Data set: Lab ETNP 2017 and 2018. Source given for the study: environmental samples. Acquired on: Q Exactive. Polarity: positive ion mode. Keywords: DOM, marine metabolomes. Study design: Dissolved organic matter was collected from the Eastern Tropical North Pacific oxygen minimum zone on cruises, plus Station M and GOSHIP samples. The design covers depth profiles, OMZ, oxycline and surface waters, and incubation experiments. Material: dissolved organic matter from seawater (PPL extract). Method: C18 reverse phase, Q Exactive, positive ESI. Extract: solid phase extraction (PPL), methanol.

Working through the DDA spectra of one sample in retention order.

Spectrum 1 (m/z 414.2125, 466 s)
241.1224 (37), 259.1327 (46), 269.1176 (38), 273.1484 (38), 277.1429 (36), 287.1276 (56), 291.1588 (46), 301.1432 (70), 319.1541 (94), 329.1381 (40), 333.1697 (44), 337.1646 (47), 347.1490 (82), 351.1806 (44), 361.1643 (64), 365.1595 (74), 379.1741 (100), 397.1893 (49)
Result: C20H32NO8+; most likely C20H28O8 as [M+NH4]+. No structure assigned.
Peak assignments: 379.1741 C20H27O7+; 365.1595 C19H25O7+; 361.1643 C20H25O6+; 351.1806 C19H27O6+; 347.1490 C19H23O6+; 337.1646 C18H25O6+; 333.1697 C19H25O5+; 329.1381 C19H21O5+; 319.1541 C18H23O5+; 301.1432 C18H21O4+; 291.1588 C17H23O4+; 287.1276 C17H19O4+; 277.1429 C16H21O4+; 273.1484 C17H21O3+; 269.1176 C17H17O3+

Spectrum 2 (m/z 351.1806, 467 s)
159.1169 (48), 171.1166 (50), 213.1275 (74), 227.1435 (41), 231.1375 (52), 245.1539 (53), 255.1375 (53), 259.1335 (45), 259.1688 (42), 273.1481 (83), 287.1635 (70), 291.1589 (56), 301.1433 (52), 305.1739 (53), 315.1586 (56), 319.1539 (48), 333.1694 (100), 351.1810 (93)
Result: The ion is C19H27O6+.
Peak assignments: 351.1810 C19H27O6+ precursor; 333.1694 C19H25O5+; 319.1539 C18H23O5+; 315.1586 C19H23O4+; 305.1739 C18H25O4+; 301.1433 C18H21O4+; 291.1589 C17H23O4+; 287.1635 C18H23O3+; 273.1481 C17H21O3+; 259.1688 C17H23O2+; 259.1335 C16H19O3+; 255.1375 C17H19O2+; 245.1539 C16H21O2+; 231.1375 C15H19O2+; 227.1435 C16H19O+; 213.1275 C15H17O+; 171.1166 C13H15+; 159.1169 C12H15+

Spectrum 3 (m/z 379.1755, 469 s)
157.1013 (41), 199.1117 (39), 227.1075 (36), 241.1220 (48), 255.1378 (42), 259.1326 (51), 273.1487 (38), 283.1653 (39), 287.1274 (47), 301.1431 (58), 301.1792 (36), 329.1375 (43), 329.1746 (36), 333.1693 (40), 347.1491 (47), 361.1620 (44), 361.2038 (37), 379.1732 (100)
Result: The ion is C20H27O7+.
Peak assignments: 379.1732 C20H27O7+ precursor; 347.1491 C19H23O6+; 333.1693 C19H25O5+; 329.1375 C19H21O5+; 301.1792 C19H25O3+; 301.1431 C18H21O4+; 287.1274 C17H19O4+; 273.1487 C17H21O3+; 259.1326 C16H19O3+; 255.1378 C17H19O2+; 241.1220 C16H17O2+; 227.1075 C15H15O2+; 199.1117 C14H15O+; 157.1013 C12H13+

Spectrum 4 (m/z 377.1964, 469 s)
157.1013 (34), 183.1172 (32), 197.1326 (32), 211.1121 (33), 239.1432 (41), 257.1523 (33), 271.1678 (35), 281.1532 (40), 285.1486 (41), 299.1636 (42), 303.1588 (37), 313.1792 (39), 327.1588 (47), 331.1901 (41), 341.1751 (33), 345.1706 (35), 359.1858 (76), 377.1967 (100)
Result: The ion is C21H29O6+.
Peak assignments: 377.1967 C21H29O6+ precursor; 359.1858 C21H27O5+; 345.1706 C20H25O5+; 341.1751 C21H25O4+; 331.1901 C20H27O4+; 327.1588 C20H23O4+; 313.1792 C20H25O3+; 303.1588 C18H23O4+; 299.1636 C19H23O3+; 285.1486 C18H21O3+; 281.1532 C19H21O2+; 239.1432 C17H19O+; 211.1121 C15H15O+; 197.1326 C15H17+; 183.1172 C14H15+; 157.1013 C12H13+

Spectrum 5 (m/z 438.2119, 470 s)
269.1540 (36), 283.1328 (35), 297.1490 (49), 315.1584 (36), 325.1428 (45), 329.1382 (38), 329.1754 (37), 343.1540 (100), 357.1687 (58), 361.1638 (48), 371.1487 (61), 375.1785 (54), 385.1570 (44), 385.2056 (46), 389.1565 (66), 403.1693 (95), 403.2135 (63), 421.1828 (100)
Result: C22H32NO8+; most likely C22H28O8 as [M+NH4]+. No structure assigned.
Peak assignments: 375.1785 C21H27O6+; 371.1487 C21H23O6+; 361.1638 C20H25O6+; 357.1687 C21H25O5+; 343.1540 C20H23O5+; 329.1754 C20H25O4+; 329.1382 C19H21O5+; 325.1428 C20H21O4+; 315.1584 C19H23O4+; 297.1490 C19H21O3+; 269.1540 C18H21O2+

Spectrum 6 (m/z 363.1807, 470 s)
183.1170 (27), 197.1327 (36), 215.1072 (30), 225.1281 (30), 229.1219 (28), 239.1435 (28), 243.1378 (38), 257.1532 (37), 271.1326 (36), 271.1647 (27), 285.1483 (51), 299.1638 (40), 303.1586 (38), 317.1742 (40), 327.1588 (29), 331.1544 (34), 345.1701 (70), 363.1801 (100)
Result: The ion is C20H27O6+.
Peak assignments: 363.1801 C20H27O6+ precursor; 345.1701 C20H25O5+; 331.1544 C19H23O5+; 327.1588 C20H23O4+; 317.1742 C19H25O4+; 303.1586 C18H23O4+; 299.1638 C19H23O3+; 285.1483 C18H21O3+; 271.1326 C17H19O3+; 257.1532 C17H21O2+; 243.1378 C16H19O2+; 239.1435 C17H19O+; 229.1219 C15H17O2+; 225.1281 C16H17O+; 215.1072 C14H15O2+; 197.1327 C15H17+; 183.1170 C14H15+

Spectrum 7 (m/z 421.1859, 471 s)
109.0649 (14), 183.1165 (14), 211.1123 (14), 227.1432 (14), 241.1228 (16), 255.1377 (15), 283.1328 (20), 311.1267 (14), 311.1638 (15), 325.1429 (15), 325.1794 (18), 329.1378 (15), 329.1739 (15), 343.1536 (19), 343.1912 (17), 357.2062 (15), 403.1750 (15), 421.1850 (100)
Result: The ion is C22H29O8+.
Peak assignments: 421.1850 C22H29O8+ precursor; 403.1750 C22H27O7+; 343.1912 C21H27O4+; 343.1536 C20H23O5+; 329.1739 C20H25O4+; 329.1378 C19H21O5+; 325.1794 C21H25O3+; 325.1429 C20H21O4+; 311.1638 C20H23O3+; 311.1267 C19H19O4+; 283.1328 C18H19O3+; 255.1377 C17H19O2+; 241.1228 C16H17O2+; 227.1432 C16H19O+; 211.1123 C15H15O+; 183.1165 C14H15+; 109.0649 C7H9O+

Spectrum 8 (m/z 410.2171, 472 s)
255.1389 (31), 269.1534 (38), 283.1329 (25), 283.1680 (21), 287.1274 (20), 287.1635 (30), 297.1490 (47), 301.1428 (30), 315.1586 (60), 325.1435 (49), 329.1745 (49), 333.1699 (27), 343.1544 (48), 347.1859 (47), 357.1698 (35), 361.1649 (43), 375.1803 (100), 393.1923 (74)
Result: C21H32NO7+; most likely C21H28O7 as [M+NH4]+. No structure assigned.
Peak assignments: 393.1923 C21H29O7+; 375.1803 C21H27O6+; 361.1649 C20H25O6+; 357.1698 C21H25O5+; 347.1859 C20H27O5+; 343.1544 C20H23O5+; 333.1699 C19H25O5+; 329.1745 C20H25O4+; 325.1435 C20H21O4+; 315.1586 C19H23O4+; 301.1428 C18H21O4+; 297.1490 C19H21O3+; 287.1635 C18H23O3+; 283.1680 C19H23O2+; 283.1329 C18H19O3+; 269.1534 C18H21O2+

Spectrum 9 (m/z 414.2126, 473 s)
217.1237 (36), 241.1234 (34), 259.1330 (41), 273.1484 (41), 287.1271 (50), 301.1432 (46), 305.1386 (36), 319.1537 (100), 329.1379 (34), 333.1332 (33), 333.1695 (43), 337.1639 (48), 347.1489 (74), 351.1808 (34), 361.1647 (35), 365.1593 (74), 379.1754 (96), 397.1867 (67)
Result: C20H32NO8+; most likely C20H28O8 as [M+NH4]+. No structure assigned.
Peak assignments: 397.1867 C20H29O8+; 379.1754 C20H27O7+; 365.1593 C19H25O7+; 361.1647 C20H25O6+; 351.1808 C19H27O6+; 347.1489 C19H23O6+; 337.1639 C18H25O6+; 333.1695 C19H25O5+; 333.1332 C18H21O6+; 329.1379 C19H21O5+; 319.1537 C18H23O5+; 305.1386 C17H21O5+; 301.1432 C18H21O4+; 287.1271 C17H19O4+; 273.1484 C17H21O3+

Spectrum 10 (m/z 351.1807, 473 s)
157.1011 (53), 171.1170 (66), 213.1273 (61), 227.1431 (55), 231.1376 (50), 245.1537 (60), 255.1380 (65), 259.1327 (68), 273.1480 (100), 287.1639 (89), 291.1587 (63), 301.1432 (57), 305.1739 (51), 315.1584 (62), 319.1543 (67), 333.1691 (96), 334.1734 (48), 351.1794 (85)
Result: The ion is C19H27O6+.
Peak assignments: 351.1794 C19H27O6+ precursor; 333.1691 C19H25O5+; 319.1543 C18H23O5+; 315.1584 C19H23O4+; 305.1739 C18H25O4+; 301.1432 C18H21O4+; 291.1587 C17H23O4+; 287.1639 C18H23O3+; 273.1480 C17H21O3+; 259.1327 C16H19O3+; 255.1380 C17H19O2+; 245.1537 C16H21O2+; 231.1376 C15H19O2+; 227.1431 C16H19O+; 213.1273 C15H17O+; 171.1170 C13H15+; 157.1011 C12H13+

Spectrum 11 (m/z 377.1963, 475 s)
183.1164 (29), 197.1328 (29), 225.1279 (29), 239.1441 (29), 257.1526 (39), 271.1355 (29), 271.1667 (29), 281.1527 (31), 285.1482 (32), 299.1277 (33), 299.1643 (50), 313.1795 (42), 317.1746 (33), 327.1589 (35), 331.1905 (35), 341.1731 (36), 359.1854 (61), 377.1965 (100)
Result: The ion is C21H29O6+.
Peak assignments: 377.1965 C21H29O6+ precursor; 359.1854 C21H27O5+; 331.1905 C20H27O4+; 327.1589 C20H23O4+; 317.1746 C19H25O4+; 313.1795 C20H25O3+; 299.1643 C19H23O3+; 299.1277 C18H19O4+; 285.1482 C18H21O3+; 281.1527 C19H21O2+; 257.1526 C17H21O2+; 239.1441 C17H19O+; 225.1279 C16H17O+; 197.1328 C15H17+; 183.1164 C14H15+

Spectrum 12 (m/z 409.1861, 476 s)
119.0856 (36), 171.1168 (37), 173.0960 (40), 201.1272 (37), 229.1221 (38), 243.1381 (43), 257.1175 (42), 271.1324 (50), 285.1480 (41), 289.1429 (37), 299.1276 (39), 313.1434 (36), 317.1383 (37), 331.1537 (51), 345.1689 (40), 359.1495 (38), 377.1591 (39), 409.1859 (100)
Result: The ion is C21H29O8+.
Peak assignments: 409.1859 C21H29O8+ precursor; 377.1591 C20H25O7+; 359.1495 C20H23O6+; 345.1689 C20H25O5+; 331.1537 C19H23O5+; 317.1383 C18H21O5+; 313.1434 C19H21O4+; 299.1276 C18H19O4+; 289.1429 C17H21O4+; 285.1480 C18H21O3+; 271.1324 C17H19O3+; 257.1175 C16H17O3+; 243.1381 C16H19O2+; 229.1221 C15H17O2+; 201.1272 C14H17O+; 173.0960 C12H13O+; 171.1168 C13H15+; 119.0856 C9H11+
